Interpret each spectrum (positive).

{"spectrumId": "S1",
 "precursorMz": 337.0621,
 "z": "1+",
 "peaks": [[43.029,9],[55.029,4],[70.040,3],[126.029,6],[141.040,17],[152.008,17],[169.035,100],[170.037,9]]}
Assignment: Ion formula C10H9N8O6+; adduct and structure open. (p = 0.96). Elutes at 2.2 min. CE 20.
Annotated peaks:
126.029 = C4H4N3O2+
169.035 = C5H5N4O3+ (C5H4N4O3 lost)

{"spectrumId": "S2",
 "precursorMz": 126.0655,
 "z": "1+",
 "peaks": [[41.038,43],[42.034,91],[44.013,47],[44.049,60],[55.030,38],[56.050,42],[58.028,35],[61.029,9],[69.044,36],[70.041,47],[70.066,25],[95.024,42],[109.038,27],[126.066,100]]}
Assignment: Ion formula C5H8N3O+; adduct and structure open. (p = 0.95). Elutes at 2.2 min. CE 20.
Annotated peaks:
41.038 = C3H5+ (C2H3N3O lost)
42.034 = C2H4N+ (C3H4N2O lost)
44.013 = CH2NO+ (C4H6N2 lost)
44.049 = C2H6N+ (C3H2N2O lost)
56.050 = C3H6N+ (C2H2N2O lost)
58.028 = C2H4NO+ (C3H4N2 lost)
69.044 = C3H5N2+ (C2H3NO lost)
95.024 = C4H3N2O+ (CH5N lost)
109.038 = C5H5N2O+ (NH3 lost)
126.066 = precursor

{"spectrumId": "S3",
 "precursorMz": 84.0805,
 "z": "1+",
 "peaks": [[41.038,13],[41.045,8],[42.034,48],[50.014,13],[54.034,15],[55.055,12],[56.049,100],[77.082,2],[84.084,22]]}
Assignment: Ion formula C5H10N+; adduct and structure open. (p = 1.00). Elutes at 2.2 min. CE 20.
Annotated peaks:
41.038 = C3H5+ (C2H5N lost)
42.034 = C2H4N+ (C3H6 lost)
54.034 = C3H4N+ (C2H6 lost)
56.049 = C3H6N+ (C2H4 lost)

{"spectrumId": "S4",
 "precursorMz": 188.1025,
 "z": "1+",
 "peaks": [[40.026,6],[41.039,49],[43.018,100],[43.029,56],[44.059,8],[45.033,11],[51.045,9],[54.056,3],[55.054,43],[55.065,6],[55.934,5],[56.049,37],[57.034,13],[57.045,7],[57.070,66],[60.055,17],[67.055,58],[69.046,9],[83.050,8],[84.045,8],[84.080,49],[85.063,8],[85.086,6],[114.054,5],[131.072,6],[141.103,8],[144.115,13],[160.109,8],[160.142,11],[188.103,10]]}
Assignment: Ion C7H14N3O3+, likely [M+H]+ of C7H13N3O3; structure open. (p = 0.92). Elutes at 2.1 min. CE 20.
Ranked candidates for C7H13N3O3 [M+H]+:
6-(diaminomethylideneamino)-2-oxohexanoic acid, NC(N)=NCCCCC(=O)C(=O)O 0.22
5-guanidino-3-methyl-2-oxopentanoic acid, CC(CCNC(=N)N)C(=O)C(=O)O 0.14
other 0.64
Annotated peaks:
41.039 = C3H5+ (C4H9N3O3 lost)
43.018 = C2H3O+ (C5H11N3O2 lost)
55.054 = C4H7+ (C3H7N3O3 lost)
56.049 = C3H6N+ (C4H8N2O3 lost)
57.034 = C3H5O+ (C4H9N3O2 lost)
57.045 = C2H5N2+ (C5H9NO3 lost)
57.070 = C4H9+ (C3H5N3O3 lost)
67.055 = C5H7+ (C2H7N3O3 lost)
84.045 = C4H6NO+ (C3H8N2O2 lost)
84.080 = C5H10N+ (C2H4N2O3 lost)
114.054 = C5H8NO2+ (C2H6N2O lost)
188.103 = precursor

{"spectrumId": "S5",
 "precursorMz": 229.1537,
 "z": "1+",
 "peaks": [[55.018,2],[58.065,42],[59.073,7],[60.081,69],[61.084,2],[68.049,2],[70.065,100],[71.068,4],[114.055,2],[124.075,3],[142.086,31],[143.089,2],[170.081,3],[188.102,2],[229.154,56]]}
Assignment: Ion formula C11H21N2O3+; adduct and structure open. Class: Carboxylic acids and derivatives. (p = 0.99). Elutes at 2.1 min. CE 20.
Ranked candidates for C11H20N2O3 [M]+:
Tmap, CC(C(=O)N1CCCC1C(=O)[O-])[N+](C)(C)C 0.30
other 0.70
Annotated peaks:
58.065 = C3H8N+ (C8H13NO3 lost)
60.081 = C3H10N+ (C8H11NO3 lost)
70.065 = C4H8N+ (C7H13NO3 lost)
142.086 = C7H12NO2+ (C4H9NO lost)
229.154 = precursor

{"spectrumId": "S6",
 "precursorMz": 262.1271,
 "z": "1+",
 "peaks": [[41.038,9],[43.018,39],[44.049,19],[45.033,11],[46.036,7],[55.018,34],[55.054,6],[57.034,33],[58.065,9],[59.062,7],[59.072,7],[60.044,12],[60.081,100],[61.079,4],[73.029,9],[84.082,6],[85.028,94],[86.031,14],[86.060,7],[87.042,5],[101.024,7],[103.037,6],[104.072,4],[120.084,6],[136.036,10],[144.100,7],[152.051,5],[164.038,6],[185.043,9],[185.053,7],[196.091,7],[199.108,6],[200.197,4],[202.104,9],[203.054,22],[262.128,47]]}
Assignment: Level 3: CAR 4:1;O2 | C11H19NO6 | [M+H]+. Elutes at 2.2 min. CE 20.
Annotated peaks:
41.038 = C3H5+
43.018 = C2H3O+
44.049 = C2H6N+
45.033 = C2H5O+
55.018 = C3H3O+
55.054 = C4H7+
57.034 = C3H5O+
58.065 = C3H8N+
60.044 = C2H6NO+
60.081 = C3H10N+
73.029 = C3H5O2+ (C8H15NO4 lost)
85.028 = C4H5O2+ (C7H15NO4 lost)
86.060 = C4H8NO+ (C7H12O5 lost)
185.043 = C8H9O5+ (C3H11NO lost)
203.054 = C8H11O6+ (C3H9N lost)
262.128 = precursor

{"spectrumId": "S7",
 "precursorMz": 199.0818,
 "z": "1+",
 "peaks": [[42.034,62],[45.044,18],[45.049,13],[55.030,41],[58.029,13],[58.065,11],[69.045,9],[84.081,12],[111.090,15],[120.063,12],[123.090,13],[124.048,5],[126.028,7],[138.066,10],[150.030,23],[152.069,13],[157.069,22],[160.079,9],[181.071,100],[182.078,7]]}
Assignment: C7H10N4O3, seen as [M+H]+; assigned to 5-Acetylamino-6-amino-3-methyluracil, CC(=O)Nc1c(N)[nH]c(=O)n(C)c1=O. Class: Organonitrogen compounds. (p = 0.93). Elutes at 2.1 min. CE 20.
Ranked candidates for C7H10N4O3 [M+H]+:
5-Acetylamino-6-amino-3-methyluracil, CC(=O)Nc1c(N)[nH]c(=O)n(C)c1=O 0.93
other 0.07
Annotated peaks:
42.034 = C2H4N+ (C5H7N3O3 lost)
55.030 = C2H3N2+ (C5H8N2O3 lost)
58.029 = C2H4NO+ (C5H7N3O2 lost)
58.065 = C3H8N+ (C4H3N3O3 lost)
69.045 = C3H5N2+ (C4H6N2O3 lost)
84.081 = C5H10N+ (C2HN3O3 lost)
111.090 = C6H11N2+ (CN2O3 lost)
126.028 = C4H4N3O2+ (C3H7NO lost)
138.066 = C6H8N3O+ (CH3NO2 lost)
150.030 = C6H4N3O2+ (CH7NO lost)
152.069 = C6H8N4O+•
181.071 = C7H9N4O2+ (H2O lost)

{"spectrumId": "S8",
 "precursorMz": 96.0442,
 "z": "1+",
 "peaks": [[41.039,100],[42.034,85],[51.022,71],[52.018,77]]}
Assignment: Ion formula C5H6NO+; adduct and structure open. (p = 0.93). Elutes at 2.0 min. CE 20.
Ranked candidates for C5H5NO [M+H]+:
2-Pyridone, O=c1cccc[nH]1 0.20
other 0.80
Annotated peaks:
41.039 = C3H5+ (C2HNO lost)
42.034 = C2H4N+ (C3H2O lost)
51.022 = C4H3+ (CH3NO lost)
52.018 = C3H2N+ (C2H4O lost)

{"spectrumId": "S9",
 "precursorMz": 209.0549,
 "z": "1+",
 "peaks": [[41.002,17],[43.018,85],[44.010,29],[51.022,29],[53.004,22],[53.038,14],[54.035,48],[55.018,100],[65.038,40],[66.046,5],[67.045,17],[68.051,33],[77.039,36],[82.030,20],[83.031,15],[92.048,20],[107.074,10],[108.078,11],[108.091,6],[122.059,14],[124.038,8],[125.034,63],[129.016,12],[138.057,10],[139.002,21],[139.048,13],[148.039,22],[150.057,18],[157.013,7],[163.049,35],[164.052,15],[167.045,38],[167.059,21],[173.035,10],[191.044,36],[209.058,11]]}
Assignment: Tentative composition C9H9N2O4+. (p = 0.85). Elutes at 2.1 min. CE 20.
Annotated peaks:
41.002 = C2HO+ (C7H8N2O3 lost)
43.018 = C2H3O+ (C7H6N2O3 lost)
53.038 = C4H5+ (C5H4N2O4 lost)
55.018 = C3H3O+ (C6H6N2O3 lost)
65.038 = C5H5+ (C4H4N2O4 lost)
77.039 = C6H5+ (C3H4N2O4 lost)
92.048 = C6H6N+ (C3H3NO4 lost)
122.059 = C7H8NO+ (C2HNO3 lost)
124.038 = C6H6NO2+ (C3H3NO2 lost)
125.034 = C5H5N2O2+ (C4H4O2 lost)
148.039 = C8H6NO2+ (CH3NO2 lost)
163.049 = C8H7N2O2+ (CH2O2 lost)
167.045 = C7H7N2O3+ (C2H2O lost)
191.044 = C9H7N2O3+ (H2O lost)

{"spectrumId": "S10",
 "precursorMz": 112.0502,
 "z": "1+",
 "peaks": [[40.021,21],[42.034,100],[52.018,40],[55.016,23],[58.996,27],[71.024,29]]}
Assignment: Ion C4H6N3O+, likely [M+H]+ of C4H5N3O; structure open. (p = 0.95). Elutes at 2.0 min. CE 20.
Ranked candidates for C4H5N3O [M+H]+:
Cytosine, N=c1ccnc(O)[nH]1 0.29
other 0.71
Annotated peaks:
42.034 = C2H4N+ (C2H2N2O lost)
52.018 = C3H2N+ (CH4N2O lost)
71.024 = C2H3N2O+ (C2H3N lost)

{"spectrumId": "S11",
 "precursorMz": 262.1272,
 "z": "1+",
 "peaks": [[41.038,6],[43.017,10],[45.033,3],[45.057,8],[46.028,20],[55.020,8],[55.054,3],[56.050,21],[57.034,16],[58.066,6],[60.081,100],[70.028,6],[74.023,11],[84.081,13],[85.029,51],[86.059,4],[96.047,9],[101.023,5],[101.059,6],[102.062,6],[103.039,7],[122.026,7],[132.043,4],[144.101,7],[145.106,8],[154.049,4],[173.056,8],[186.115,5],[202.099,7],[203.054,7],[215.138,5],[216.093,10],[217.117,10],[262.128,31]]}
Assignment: Level 3: CAR 4:1;O2 | C11H19NO6 | [M+H]+. Elutes at 2.2 min. CE 20.
Annotated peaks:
41.038 = C3H5+
43.017 = C2H3O+
46.028 = CH4NO+
56.050 = C3H6N+
57.034 = C3H5O+
58.066 = C3H8N+
60.081 = C3H10N+
70.028 = C3H4NO+ (C8H16O5 lost)
74.023 = C2H4NO2+ (C9H16O4 lost)
84.081 = C5H10N+ (C6H10O6 lost)
85.029 = C4H5O2+ (C7H15NO4 lost)
101.023 = C4H5O3+ (C7H15NO3 lost)
101.059 = C5H9O2+ (C6H11NO4 lost)
103.039 = C4H7O3+ (C7H13NO3 lost)
132.043 = C8H6NO+ (C3H14O5 lost)
144.101 = C7H14NO2+ (C4H6O4 lost)
203.054 = C8H11O6+ (C3H9N lost)
262.128 = precursor

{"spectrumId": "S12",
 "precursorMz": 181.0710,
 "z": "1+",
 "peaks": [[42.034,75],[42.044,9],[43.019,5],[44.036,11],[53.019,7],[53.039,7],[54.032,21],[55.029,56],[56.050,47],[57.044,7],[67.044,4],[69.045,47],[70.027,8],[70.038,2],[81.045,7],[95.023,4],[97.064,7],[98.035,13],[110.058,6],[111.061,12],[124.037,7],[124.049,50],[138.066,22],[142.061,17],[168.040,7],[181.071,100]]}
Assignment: Ion C7H9N4O2+, likely [M+H]+ of C7H8N4O2; structure open. (p = 0.96). Elutes at 2.0 min. CE 20.
Ranked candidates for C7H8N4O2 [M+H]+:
1,8-dimethyl-3,7-dihydropurine-2,6-dione, Cc1nc2[nH]c(=O)n(C)c(=O)c2[nH]1 0.16
3,6-dimethyl-7,9-dihydropurine-2,8-dione, Cc1nc(=O)n(C)c2[nH]c(=O)[nH]c12 0.13
Paraxanthine, Cn1c(O)nc2ncn(C)c2c1=O 0.12
1,7-dimethyl-9H-purine-6,8-dione, Cn1cnc2[nH]c(=O)n(C)c2c1=O 0.06
other 0.53
Annotated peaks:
42.034 = C2H4N+ (C5H5N3O2 lost)
53.039 = C4H5+ (C3H4N4O2 lost)
55.029 = C2H3N2+ (C5H6N2O2 lost)
56.050 = C3H6N+ (C4H3N3O2 lost)
57.044 = C2H5N2+ (C5H4N2O2 lost)
69.045 = C3H5N2+ (C4H4N2O2 lost)
81.045 = C4H5N2+ (C3H4N2O2 lost)
95.023 = C4H3N2O+ (C3H6N2O lost)
98.035 = C3H4N3O+ (C4H5NO lost)
124.049 = C5H6N3O+ (C2H3NO lost)
138.066 = C6H8N3O+ (HNCO lost)
142.061 = C5H8N3O2+ (C2HN lost)
181.071 = precursor

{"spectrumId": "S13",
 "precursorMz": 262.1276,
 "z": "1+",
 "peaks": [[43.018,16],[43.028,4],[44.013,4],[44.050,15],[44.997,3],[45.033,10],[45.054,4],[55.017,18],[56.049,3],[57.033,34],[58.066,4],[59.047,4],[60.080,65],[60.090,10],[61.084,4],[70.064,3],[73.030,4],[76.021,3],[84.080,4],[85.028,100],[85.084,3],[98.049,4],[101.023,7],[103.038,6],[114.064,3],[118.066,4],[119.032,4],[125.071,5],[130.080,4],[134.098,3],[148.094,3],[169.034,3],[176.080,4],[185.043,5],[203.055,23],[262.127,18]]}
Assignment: [M+H]+ of CAR 4:1;O2, C11H19NO6 (rule-based lipid annotation). Elutes at 2.2 min. CE 20.
Annotated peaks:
43.018 = C2H3O+
44.013 = CH2NO+
44.050 = C2H6N+
45.033 = C2H5O+
55.017 = C3H3O+
57.033 = C3H5O+
58.066 = C3H8N+
60.080 = C3H10N+
85.028 = C4H5O2+ (C7H15NO4 lost)
101.023 = C4H5O3+ (C7H15NO3 lost)
103.038 = C4H7O3+ (C7H13NO3 lost)
119.032 = C4H7O4+ (C7H13NO2 lost)
203.055 = C8H11O6+ (C3H9N lost)
262.127 = precursor

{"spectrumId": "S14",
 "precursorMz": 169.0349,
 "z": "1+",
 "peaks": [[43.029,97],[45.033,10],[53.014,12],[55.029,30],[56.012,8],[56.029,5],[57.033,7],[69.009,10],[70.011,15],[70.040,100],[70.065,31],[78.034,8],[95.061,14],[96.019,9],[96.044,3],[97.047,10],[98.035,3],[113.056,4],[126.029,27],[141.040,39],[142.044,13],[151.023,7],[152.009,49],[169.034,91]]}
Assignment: Ion formula C5H5N4O3+; adduct and structure open. (p = 1.00). Elutes at 2.2 min. CE 20.
Annotated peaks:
53.014 = C2HN2+ (C3H4N2O3 lost)
55.029 = C2H3N2+ (C3H2N2O3 lost)
56.012 = C2H2NO+ (C3H3N3O2 lost)
96.019 = C3H2N3O+ (C2H3NO2 lost)
126.029 = C4H4N3O2+ (HNCO lost)
141.040 = C4H5N4O2+ (CO lost)
169.034 = precursor

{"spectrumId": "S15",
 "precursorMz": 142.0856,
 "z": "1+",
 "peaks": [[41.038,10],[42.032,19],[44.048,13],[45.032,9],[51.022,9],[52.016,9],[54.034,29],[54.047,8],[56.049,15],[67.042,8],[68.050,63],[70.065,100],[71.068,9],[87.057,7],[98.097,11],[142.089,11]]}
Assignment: Ion formula C7H12NO2+; adduct and structure open. Possibly formed in the source. (p = 0.99). Elutes at 2.1 min. CE 20.
Annotated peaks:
41.038 = C3H5+ (C4H7NO2 lost)
44.048 = C2H6N+ (C5H6O2 lost)
45.032 = C2H5O+ (C5H7NO lost)
51.022 = C4H3+ (C3H9NO2 lost)
54.034 = C3H4N+ (C4H8O2 lost)
56.049 = C3H6N+ (C4H6O2 lost)
68.050 = C4H6N+ (C3H6O2 lost)
70.065 = C4H8N+ (C3H4O2 lost)

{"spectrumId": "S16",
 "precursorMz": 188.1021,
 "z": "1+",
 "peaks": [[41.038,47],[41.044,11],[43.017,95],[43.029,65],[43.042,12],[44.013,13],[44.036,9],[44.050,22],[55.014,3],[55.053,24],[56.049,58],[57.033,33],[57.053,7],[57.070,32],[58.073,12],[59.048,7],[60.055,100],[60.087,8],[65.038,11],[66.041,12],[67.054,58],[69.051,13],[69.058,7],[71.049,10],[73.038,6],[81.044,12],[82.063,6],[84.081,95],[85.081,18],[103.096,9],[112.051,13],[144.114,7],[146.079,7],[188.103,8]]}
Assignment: Ion C7H14N3O3+, likely [M+H]+ of C7H13N3O3; structure open. (p = 0.92). Elutes at 2.1 min. CE 20.
Ranked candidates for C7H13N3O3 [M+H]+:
6-(diaminomethylideneamino)-2-oxohexanoic acid, NC(N)=NCCCCC(=O)C(=O)O 0.22
5-guanidino-3-methyl-2-oxopentanoic acid, CC(CCNC(=N)N)C(=O)C(=O)O 0.14
other 0.64
Annotated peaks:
41.038 = C3H5+ (C4H9N3O3 lost)
43.017 = C2H3O+ (C5H11N3O2 lost)
44.013 = CH2NO+ (C6H12N2O2 lost)
44.050 = C2H6N+ (C5H8N2O3 lost)
55.053 = C4H7+ (C3H7N3O3 lost)
56.049 = C3H6N+ (C4H8N2O3 lost)
57.033 = C3H5O+ (C4H9N3O2 lost)
57.070 = C4H9+ (C3H5N3O3 lost)
59.048 = C3H7O+ (C4H7N3O2 lost)
65.038 = C5H5+ (C2H9N3O3 lost)
67.054 = C5H7+ (C2H7N3O3 lost)
71.049 = C4H7O+ (C3H7N3O2 lost)
73.038 = C2H5N2O+ (C5H9NO2 lost)
81.044 = C4H5N2+ (C3H9NO3 lost)
84.081 = C5H10N+ (C2H4N2O3 lost)
112.051 = C4H6N3O+ (C3H8O2 lost)
144.114 = C6H14N3O+ (CO2 lost)
188.103 = precursor

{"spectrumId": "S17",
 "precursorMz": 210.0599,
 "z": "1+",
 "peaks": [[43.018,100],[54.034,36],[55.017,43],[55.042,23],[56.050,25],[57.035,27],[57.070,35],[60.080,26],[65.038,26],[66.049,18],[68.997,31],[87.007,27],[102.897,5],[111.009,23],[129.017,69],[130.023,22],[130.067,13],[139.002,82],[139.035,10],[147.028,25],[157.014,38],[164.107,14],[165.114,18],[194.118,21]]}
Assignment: Ion formula C6H12NO7+; adduct and structure open. Class: Carboxylic acids and derivatives. (p = 0.99). Elutes at 2.2 min. CE 20.
Annotated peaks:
43.018 = C2H3O+ (C4H9NO6 lost)
55.017 = C3H3O+ (C3H9NO6 lost)
57.070 = C4H9+ (C2H3NO7 lost)
65.038 = C5H5+ (CH7NO7 lost)
68.997 = C3HO2+ (C3H11NO5 lost)
87.007 = C3H3O3+ (C3H9NO4 lost)
129.017 = C5H5O4+ (CH7NO3 lost)
147.028 = C5H7O5+ (CH5NO2 lost)

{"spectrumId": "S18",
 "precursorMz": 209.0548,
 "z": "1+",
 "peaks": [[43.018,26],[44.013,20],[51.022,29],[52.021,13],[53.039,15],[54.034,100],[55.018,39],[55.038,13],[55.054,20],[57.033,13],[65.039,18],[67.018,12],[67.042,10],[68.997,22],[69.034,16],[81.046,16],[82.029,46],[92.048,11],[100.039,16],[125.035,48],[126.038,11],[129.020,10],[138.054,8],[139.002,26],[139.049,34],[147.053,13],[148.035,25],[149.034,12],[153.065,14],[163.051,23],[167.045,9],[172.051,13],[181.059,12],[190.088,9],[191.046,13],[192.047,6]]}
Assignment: Ion C9H9N2O4+, likely [M+H]+ of C9H8N2O4; structure open. (p = 0.91). Elutes at 2.1 min. CE 20.
Annotated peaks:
43.018 = C2H3O+ (C7H6N2O3 lost)
44.013 = CH2NO+ (C8H7NO3 lost)
51.022 = C4H3+ (C5H6N2O4 lost)
53.039 = C4H5+ (C5H4N2O4 lost)
54.034 = C3H4N+ (C6H5NO4 lost)
55.018 = C3H3O+ (C6H6N2O3 lost)
57.033 = C3H5O+ (C6H4N2O3 lost)
65.039 = C5H5+ (C4H4N2O4 lost)
67.018 = C4H3O+ (C5H6N2O3 lost)
68.997 = C3HO2+ (C6H8N2O2 lost)
69.034 = C4H5O+ (C5H4N2O3 lost)
82.029 = C4H4NO+ (C5H5NO3 lost)
92.048 = C6H6N+ (C3H3NO4 lost)
100.039 = C4H6NO2+ (C5H3NO2 lost)
125.035 = C5H5N2O2+ (C4H4O2 lost)
138.054 = C7H8NO2+ (C2HNO2 lost)
139.049 = C6H7N2O2+ (C3H2O2 lost)
149.034 = C7H5N2O2+ (C2H4O2 lost)
153.065 = C7H9N2O2+ (C2O2 lost)
167.045 = C7H7N2O3+ (C2H2O lost)
181.059 = C8H9N2O3+ (CO lost)

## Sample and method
Species: Homo sapiens
Instrument: Bruker TIMS tof MS
Material: urine
Extract: FASP residue (concentrate)
This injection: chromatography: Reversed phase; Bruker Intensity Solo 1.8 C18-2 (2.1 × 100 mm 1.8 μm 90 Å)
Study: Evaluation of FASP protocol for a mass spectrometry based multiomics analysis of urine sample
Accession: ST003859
